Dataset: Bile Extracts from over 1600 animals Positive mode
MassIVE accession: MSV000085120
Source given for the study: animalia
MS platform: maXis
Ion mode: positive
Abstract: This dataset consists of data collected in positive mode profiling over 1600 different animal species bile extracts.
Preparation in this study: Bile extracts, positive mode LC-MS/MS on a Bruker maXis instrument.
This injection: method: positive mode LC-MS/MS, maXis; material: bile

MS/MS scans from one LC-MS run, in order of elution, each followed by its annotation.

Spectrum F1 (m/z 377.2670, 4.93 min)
strong (>30%): 159.118 [C12H15+] 199.147 [C15H19+] 281.228 [C21H29+ loss of C2H8O4] 299.237 [C21H31O+ loss of C2H6O3] 341.246 [C23H33O2+ loss of 2 H2O]
medium (5-30%): 105.071 [C8H9+] 107.089 109.101 [C8H13+] 119.085 [C9H11+] 121.100 [C9H13+] 135.115 145.104 161.129 171.118 [C13H15+] 173.126 185.133 [C14H17+] 187.149 [C14H19+] 203.145 [C14H19O+] 209.133 211.149 213.128 213.162 [C16H21+] 225.167 271.204 [C19H27O+] 281.188 [C20H25O+ loss of C3H12O3] 300.241 305.228 [C23H29+ loss of H8O4] 323.232
Assignment: The ion is C23H37O4+. Likely class: Steroids and steroid derivatives. Confidence 0.99.
Candidates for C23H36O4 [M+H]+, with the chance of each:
0.08 CC(CC(=O)O)C1CCC2C3CC(O)C4CC(=O)CCC4(C)C3CCC12C
0.04 CC(CC(=O)O)C1CCC2C3C=CC4CC(O)CCC4(C)C3CC(O)C12C
0.88 other

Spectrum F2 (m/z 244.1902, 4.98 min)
strong (>30%): 95.086 [C7H11+] 109.101 [C8H13+] 151.148 [C11H19+ loss of C2H7NO3]
medium (5-30%): 96.089 99.082 [C6H11O+] 110.105 173.125
weak (<5%): 99.069 105.072 111.123 128.008 130.077 133.003 135.995 145.098 148.118 149.104 150.101 159.113 161.078 171.112 172.126 173.092 183.120 189.149 190.984 193.029 224.131
Assignment: The ion is C13H26NO3+. Likely class: Carboxylic acids and derivatives. Confidence 0.98.

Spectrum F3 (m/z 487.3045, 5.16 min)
strong (>30%): 133.103 [C10H13+] 147.118 [C11H15+] 159.117 [C12H15+] 161.133 [C12H17+] 171.118 [C13H15+] 173.132 [C13H17+] 175.149 [C13H19+] 185.132 [C14H17+] 187.150 [C14H19+] 197.130 199.147 [C15H19+] 201.126 [C14H17O+] 203.145 [C14H19O+] 423.288 [C28H39O3+ loss of CH2O2 + H2O]
medium (5-30%): 107.085 [C8H11+] 119.085 [C9H11+] 121.101 [C9H13+] 145.101 [C11H13+] 157.104 189.127 [C13H17O+] 189.166 [C14H21+] 191.141 [C13H19O+] 215.145 [C15H19O+] 221.151 [C14H21O2+] 229.161 [C16H21O+] 231.137 [C15H19O2+] 323.234 451.282 [C29H39O4+ loss of 2 H2O]
Assignment: The ion is C29H43O6+. Confidence 0.99.
